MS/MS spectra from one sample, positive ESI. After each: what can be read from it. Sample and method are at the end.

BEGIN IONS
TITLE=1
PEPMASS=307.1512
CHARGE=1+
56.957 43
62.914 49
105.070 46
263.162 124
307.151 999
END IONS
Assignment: Composition C15H24NaO5+; not identified further. RT = 3.0 min.
Assigned peaks: 307.151 precursor; 263.162 C14H24NaO3+; 105.070 C8H9+

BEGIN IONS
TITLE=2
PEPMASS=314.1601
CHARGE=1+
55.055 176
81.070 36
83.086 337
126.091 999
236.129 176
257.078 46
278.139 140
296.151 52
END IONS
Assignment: Composition C15H24NO6+; not identified further. RT = 3.3 min.
Assigned peaks: 278.139 C15H20NO4+; 236.129 C13H18NO3+; 126.091 C7H12NO+; 83.086 C6H11+; 55.055 C4H7+

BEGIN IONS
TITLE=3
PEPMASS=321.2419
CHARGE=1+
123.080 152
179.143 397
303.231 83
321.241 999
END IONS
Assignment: Composition C20H33O3+; not identified further. RT = 6.4 min.
Assigned peaks: 321.241 precursor; 303.231 C20H31O2+; 179.143 C12H19O+; 123.080 C8H11O+

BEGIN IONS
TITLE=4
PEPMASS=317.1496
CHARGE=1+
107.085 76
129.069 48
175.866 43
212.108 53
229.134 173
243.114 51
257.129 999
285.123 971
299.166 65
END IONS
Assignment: Ion C17H21N2O4+, likely [M+H]+ of C17H20N2O4; structure open. RT = 4.1 min.
Assigned peaks: 285.123 C16H17N2O3+; 257.129 C15H17N2O2+; 243.114 C14H15N2O2+; 229.134 C14H17N2O+; 107.085 C8H11+

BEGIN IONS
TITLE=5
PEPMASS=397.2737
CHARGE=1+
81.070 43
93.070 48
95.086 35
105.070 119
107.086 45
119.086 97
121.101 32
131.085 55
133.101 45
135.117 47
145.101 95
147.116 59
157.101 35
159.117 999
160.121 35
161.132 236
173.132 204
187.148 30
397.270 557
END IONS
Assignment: Unknown. RT = 4.8 min

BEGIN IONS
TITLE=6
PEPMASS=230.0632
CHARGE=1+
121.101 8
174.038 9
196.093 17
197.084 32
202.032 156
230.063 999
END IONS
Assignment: Ion C13H12NOS+, likely [M+H]+ of C13H11NOS; structure open. RT = 5.2 min.
Candidates for C13H11NOS [M+H]+, with the chance of each: CCN1C(=O)c2cccc3c(S)ccc1c23 (in silico) (0.15); other (0.85)
Assigned peaks: 230.063 precursor; 202.032 C11H8NOS+; 197.084 C13H11NO+•; 174.038 C10H8NS+

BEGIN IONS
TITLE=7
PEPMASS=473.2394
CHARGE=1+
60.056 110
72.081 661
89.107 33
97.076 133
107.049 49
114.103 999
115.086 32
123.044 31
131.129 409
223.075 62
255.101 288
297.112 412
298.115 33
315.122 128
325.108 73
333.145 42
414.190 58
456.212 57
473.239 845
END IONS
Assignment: Ion C24H33N4O6+, likely [M+H]+ of C24H32N4O6; structure open. RT = 3.1 min.
Assigned peaks: 473.239 precursor; 456.212 C24H30N3O6+; 333.145 C17H21N2O5+; 325.108 C19H17O5+; 315.122 C18H19O5+; 297.112 C18H17O4+; 255.101 C16H15O3+; 223.075 C15H11O2+; 131.129 C5H15N4+; 114.103 C5H12N3+; 107.049 C7H7O+; 97.076 C5H9N2+; 72.081 C4H10N+

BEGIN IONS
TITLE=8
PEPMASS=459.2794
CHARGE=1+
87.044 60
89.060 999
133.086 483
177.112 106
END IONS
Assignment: C20H42O11, seen as [M+H]+; assigned to decaethylene glycol, OCCOCCOCCOCCOCCOCCOCCOCCOCCOCCO. Class: Organooxygen compounds. RT = 2.7 min.
Candidates for C20H42O11 [M+H]+, with the chance of each: decaethylene glycol, OCCOCCOCCOCCOCCOCCOCCOCCOCCOCCO (0.92); other (0.08)
Assigned peaks: 177.112 C8H17O4+ from *CCOCCOCCOCCO; 133.086 C6H13O3+ from *CCOCCOCCO; 89.060 C4H9O2+ from *CCOCCO; 87.044 C4H7O2+

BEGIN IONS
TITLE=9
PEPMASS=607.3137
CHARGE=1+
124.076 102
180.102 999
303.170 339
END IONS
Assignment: Composition C33H43N4O7+; not identified further. RT = 4.1 min.
Assigned peaks: 303.170 C17H23N2O3+; 180.102 C10H14NO2+; 124.076 C7H10NO+

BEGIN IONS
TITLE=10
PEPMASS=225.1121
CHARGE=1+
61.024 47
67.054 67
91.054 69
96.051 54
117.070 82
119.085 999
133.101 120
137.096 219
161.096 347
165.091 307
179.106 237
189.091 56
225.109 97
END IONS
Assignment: Ion C12H17O4+, likely [M+H]+ of C12H16O4; structure open. RT = 2.7 min.
Assigned peaks: 189.091 C12H13O2+; 179.106 C11H15O2+; 165.091 C10H13O2+; 161.096 C11H13O+; 137.096 C9H13O+; 133.101 C10H13+; 119.085 C9H11+; 117.070 C9H9+; 91.054 C7H7+; 67.054 C5H7+

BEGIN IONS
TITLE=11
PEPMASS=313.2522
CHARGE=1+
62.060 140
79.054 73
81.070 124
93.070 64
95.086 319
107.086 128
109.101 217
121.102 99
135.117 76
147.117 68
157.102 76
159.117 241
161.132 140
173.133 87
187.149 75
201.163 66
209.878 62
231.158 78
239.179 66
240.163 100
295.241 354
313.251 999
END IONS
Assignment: Composition C22H33O+; not identified further. RT = 7.1 min.
Candidates, with the chance of each: CC(C=O)C1CCC2C3=CC=C4CCCCC4(C)C3CCC21C as [M+H]+ (0.12); CC(=O)C1C(C)CC2C3CCC4CC(O)CCC4(C)C3=CCC21C as [M+H-H2O]+ (0.11); CC(=O)C1C(C)CC2C3CCC4CC=CCC4(C)C3=CCC21C as [M+H]+ (0.03); CC(C=O)C1CCC2C3CC=C4CC(O)CCC4(C)C3CCC12C as [M+H-H2O]+ (0.03); other (0.71)
Assigned peaks: 313.251 precursor; 295.241 C22H31+; 239.179 C18H23+; 201.163 C15H21+; 187.149 C14H19+; 173.133 C13H17+; 161.132 C12H17+; 159.117 C12H15+; 157.102 C12H13+; 147.117 C11H15+; 135.117 C10H15+; 121.102 C9H13+; 109.101 C8H13+; 107.086 C8H11+; 95.086 C7H11+; 93.070 C7H9+; 81.070 C6H9+; 79.054 C6H7+

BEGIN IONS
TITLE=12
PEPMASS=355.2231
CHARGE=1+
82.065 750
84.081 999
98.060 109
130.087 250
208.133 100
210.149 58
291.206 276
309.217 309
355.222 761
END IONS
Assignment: Formula only (level 4): C18H30N2O5, [M+H]+. RT = 2.8 min.
Assigned peaks: 355.222 precursor; 309.217 C17H29N2O3+; 291.206 C17H27N2O2+; 210.149 C12H20NO2+; 208.133 C12H18NO2+; 130.087 C6H12NO2+; 98.060 C5H8NO+; 84.081 C5H10N+; 82.065 C5H8N+

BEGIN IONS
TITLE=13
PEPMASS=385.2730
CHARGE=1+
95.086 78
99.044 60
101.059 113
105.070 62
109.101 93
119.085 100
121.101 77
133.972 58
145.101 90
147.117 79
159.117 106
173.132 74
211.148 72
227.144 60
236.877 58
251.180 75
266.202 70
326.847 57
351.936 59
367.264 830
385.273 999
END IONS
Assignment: Composition C25H37O3+; not identified further. Class: Steroids and steroid derivatives. RT = 5.0 min.
Assigned peaks: 385.273 precursor; 367.264 C25H35O2+; 251.180 C19H23+; 227.144 C16H19O+; 211.148 C16H19+; 173.132 C13H17+; 159.117 C12H15+; 147.117 C11H15+; 145.101 C11H13+; 121.101 C9H13+; 119.085 C9H11+; 109.101 C8H13+; 105.070 C8H9+; 101.059 C5H9O2+; 99.044 C5H7O2+; 95.086 C7H11+

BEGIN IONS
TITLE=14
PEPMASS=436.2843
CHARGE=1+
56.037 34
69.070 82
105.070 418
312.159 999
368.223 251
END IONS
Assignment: Ion C28H38NO3+, likely [M+H]+ of C28H37NO3; structure open. RT = 7.3 min.
Assigned peaks: 368.223 C23H30NO3+; 312.159 C19H22NO3+; 105.070 C8H9+; 69.070 C5H9+

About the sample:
Species: Mus musculus
Mass spectrometer: Q Exactive
Study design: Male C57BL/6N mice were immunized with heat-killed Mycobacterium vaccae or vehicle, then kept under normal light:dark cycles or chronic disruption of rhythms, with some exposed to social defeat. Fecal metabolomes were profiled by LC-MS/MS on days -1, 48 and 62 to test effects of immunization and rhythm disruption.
This injection: latitude and longitude as deposited: 40.10 N, 107.25 W; strain: C57BL/6N; time: day -1; setting: normal light:dark cycle; method: C18 reverse phase, positive mode, Q Exactive; social defeat: SHC; treatment: heat-killed Mycobacterium vaccae immunization (vs vehicle); material: feces
Study: ONR Primary - Stool
